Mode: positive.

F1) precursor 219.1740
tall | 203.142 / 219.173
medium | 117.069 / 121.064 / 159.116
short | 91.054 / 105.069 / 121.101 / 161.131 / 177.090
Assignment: The ion is C15H23O+. (p = 1.00).
Assigned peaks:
  91.054 = C7H7+ loss of C8H16O
  105.069 = C8H9+ loss of C7H14O
  117.069 = C9H9+ loss of C6H14O
  121.064 = C8H9O+ loss of C7H14
  121.101 = C9H13+ loss of C6H10O
  159.116 = C12H15+ loss of C3H8O
  203.142 = C14H19O+ loss of CH4
  219.173 = C15H23O+ (precursor)

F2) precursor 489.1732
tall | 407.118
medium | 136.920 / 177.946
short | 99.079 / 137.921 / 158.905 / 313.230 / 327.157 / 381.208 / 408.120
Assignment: Not annotated.

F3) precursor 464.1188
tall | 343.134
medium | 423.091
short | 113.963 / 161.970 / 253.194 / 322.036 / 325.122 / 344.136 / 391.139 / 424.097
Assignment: No confident match or formula.

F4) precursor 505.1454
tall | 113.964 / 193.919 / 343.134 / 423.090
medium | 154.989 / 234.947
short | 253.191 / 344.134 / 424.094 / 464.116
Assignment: No confident match or formula.

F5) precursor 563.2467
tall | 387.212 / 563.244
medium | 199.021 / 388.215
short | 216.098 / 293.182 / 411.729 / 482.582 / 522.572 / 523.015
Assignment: No confident match or formula.

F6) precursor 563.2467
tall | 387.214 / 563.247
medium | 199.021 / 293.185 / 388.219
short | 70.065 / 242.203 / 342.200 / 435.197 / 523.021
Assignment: The ion is C27H40NaO11+. (p = 0.93).
Assigned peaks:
  199.021 = C6H8NaO6+
  387.214 = C21H32NaO5+ loss of C6H8O6
  435.197 = C21H32NaO8+ loss of C6H8O3
  563.247 = C27H40NaO11+ (precursor)

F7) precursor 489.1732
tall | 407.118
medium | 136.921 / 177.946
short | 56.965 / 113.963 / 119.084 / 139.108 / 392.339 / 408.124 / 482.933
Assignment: Unassigned.

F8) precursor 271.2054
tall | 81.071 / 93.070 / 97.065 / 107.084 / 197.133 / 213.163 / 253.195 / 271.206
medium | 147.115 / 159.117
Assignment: The ion is C19H27O+. Likely class: Steroids and steroid derivatives. (p = 1.00).
Possible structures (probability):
  Dehydroepiandrosterone, CC12CCC3C(CC=C4CC(O)CCC43C)C1CCC2=O as [M+H-H2O]+ 30%
  CC12CCCC=C1CCC1C2=CCC2(C)C(=O)CCC12 as [M+H]+ 7%
  CC12CCC3C(C(O)C=C4CCCCC43C)C1CCC2=O as [M+H-H2O]+ 5%
  CC12CCC3C(CC=C4CCCC(O)C43C)C1CCC2=O as [M+H-H2O]+ 4%
  CC12CCC3C(CC=C4CCC(O)CC43C)C1CCC2=O as [M+H-H2O]+ 3%
  none of these 51%
Assigned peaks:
  81.071 = C6H9+ loss of C13H18O
  93.070 = C7H9+ loss of C12H18O
  97.065 = C6H9O+ loss of C13H18
  107.084 = C8H11+ loss of C11H16O
  159.117 = C12H15+ loss of C7H12O
  197.133 = C15H17+ loss of C4H10O
  213.163 = C16H21+ loss of C3H6O
  253.195 = C19H25+ loss of H2O
  271.206 = C19H27O+ (precursor)

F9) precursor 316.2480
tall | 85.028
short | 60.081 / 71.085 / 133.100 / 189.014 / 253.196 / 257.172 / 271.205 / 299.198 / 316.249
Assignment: acylcarnitine; CAR 10:0; C17H33NO4; [M+H]+.
Assigned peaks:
  60.081 = C3H10N+
  85.028 = C4H5O2+
  316.249 = C17H34NO4+ (precursor)

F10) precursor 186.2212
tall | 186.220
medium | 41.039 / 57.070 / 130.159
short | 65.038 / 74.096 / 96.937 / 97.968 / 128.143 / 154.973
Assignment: The ion is C12H28N+. Likely class: Organonitrogen compounds. (p = 1.00).
Assigned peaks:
  41.039 = C3H5+ loss of C9H23N
  57.070 = C4H9+ loss of C8H19N
  74.096 = C4H12N+ loss of C8H16
  128.143 = C8H18N+ loss of C4H10
  130.159 = C8H20N+ loss of C4H8
  186.220 = C12H28N+ (precursor)

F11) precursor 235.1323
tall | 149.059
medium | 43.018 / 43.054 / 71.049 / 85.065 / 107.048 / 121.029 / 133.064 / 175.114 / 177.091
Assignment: C14H19O3+; most likely C14H18O3 as [M+H]+. No structure assigned. Likely class: Organooxygen compounds. (p = 0.91).
Possible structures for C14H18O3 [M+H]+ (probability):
  1-(4-ethoxyphenyl)hexane-1,5-dione, CCOc1ccc(C(=O)CCCC(C)=O)cc1 47%
  none of these 53%
Assigned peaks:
  43.018 = C2H3O+ loss of C12H16O2
  43.054 = C3H7+ loss of C11H12O3
  71.049 = C4H7O+ loss of C10H12O2
  85.065 = C5H9O+ loss of C9H10O2
  107.048 = C7H7O+ loss of C7H12O2
  133.064 = C9H9O+ loss of C5H10O2
  149.059 = C9H9O2+ loss of C5H10O
  177.091 = C11H13O2+ loss of C3H6O

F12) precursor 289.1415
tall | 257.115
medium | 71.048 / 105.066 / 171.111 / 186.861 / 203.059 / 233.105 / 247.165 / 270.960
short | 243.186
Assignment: No annotation.

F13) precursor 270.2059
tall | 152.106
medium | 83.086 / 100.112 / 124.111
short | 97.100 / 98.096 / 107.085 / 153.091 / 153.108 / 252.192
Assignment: C15H28NO3+; most likely C15H27NO3 as [M+H]+. No structure assigned. (p = 0.93).
Assigned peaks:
  83.086 = C6H11+ loss of C9H17NO3
  97.100 = C7H13+ loss of C8H15NO3
  98.096 = C6H12N+ loss of C9H16O3
  100.112 = C6H14N+ loss of C9H14O3
  107.085 = C8H11+ loss of C7H17NO3
  124.111 = C8H14N+ loss of C7H14O3
  152.106 = C9H14NO+ loss of C6H14O2
  153.091 = C9H13O2+ loss of C6H15NO

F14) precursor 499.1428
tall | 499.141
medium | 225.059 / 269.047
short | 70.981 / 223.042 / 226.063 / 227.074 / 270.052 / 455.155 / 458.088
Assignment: No annotation.

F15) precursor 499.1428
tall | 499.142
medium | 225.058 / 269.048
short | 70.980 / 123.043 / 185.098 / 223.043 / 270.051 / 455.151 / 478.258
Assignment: No annotation.

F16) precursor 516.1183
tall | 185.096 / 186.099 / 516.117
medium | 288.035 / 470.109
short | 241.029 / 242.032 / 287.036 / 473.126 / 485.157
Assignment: Formula only (level 4): ion C20H16F2N9O6+; adduct uncertain.
Assigned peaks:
  470.109 = C19H15FN8O6+•
  516.117 = C20H16F2N9O6+ (precursor)

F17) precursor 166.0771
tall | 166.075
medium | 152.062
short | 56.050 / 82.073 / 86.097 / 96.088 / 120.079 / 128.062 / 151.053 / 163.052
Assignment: No confident match or formula.

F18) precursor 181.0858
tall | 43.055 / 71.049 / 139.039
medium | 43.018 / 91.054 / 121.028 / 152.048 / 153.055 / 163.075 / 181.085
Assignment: The ion is C10H13O3+. (p = 1.00).
Assigned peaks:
  43.018 = C2H3O+ loss of C8H10O2
  43.055 = C3H7+ loss of C7H6O3
  71.049 = C4H7O+ loss of C6H6O2
  91.054 = C7H7+ loss of C3H6O3
  121.028 = C7H5O2+ loss of C3H8O
  139.039 = C7H7O3+ loss of C3H6
  153.055 = C8H9O3+ loss of C2H4
  163.075 = C10H11O2+ loss of H2O
  181.085 = C10H13O3+ (precursor)

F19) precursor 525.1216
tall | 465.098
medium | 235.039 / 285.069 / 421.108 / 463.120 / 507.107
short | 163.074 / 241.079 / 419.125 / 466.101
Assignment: Level 4: C19H19F2N8O6P | [M+H]+.
Assigned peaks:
  463.120 = C18H18F2N8O3P+ loss of CH2O3
  465.098 = C17H16F2N8O4P+ loss of C2H4O2
  507.107 = C19H18F2N8O5P+ loss of H2O

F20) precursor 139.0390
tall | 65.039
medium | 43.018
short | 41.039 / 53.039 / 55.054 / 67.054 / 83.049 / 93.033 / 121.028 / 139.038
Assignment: Level 3: related to the [M+H]+ ion of salicylamide, NC(=O)c1ccccc1O, with +O -HN (+0.9840 Da). Likely C7H6O3, observed as [M+H]+. The formula is firmer than the structure.
Assigned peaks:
  41.039 = C3H5+ loss of C4H2O3
  43.018 = C2H3O+ loss of C5H4O2
  55.054 = C4H7+ loss of C3O3
  65.039 = C5H5+ loss of C2H2O3
  67.054 = C5H7+ loss of C2O3
  93.033 = C6H5O+ loss of CH2O2
  121.028 = C7H5O2+ loss of H2O
  139.038 = C7H7O3+ (precursor)

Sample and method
Organism or sample type: Homo sapiens
Acquired on: 6545 Q-TOF LC/MS
Dataset: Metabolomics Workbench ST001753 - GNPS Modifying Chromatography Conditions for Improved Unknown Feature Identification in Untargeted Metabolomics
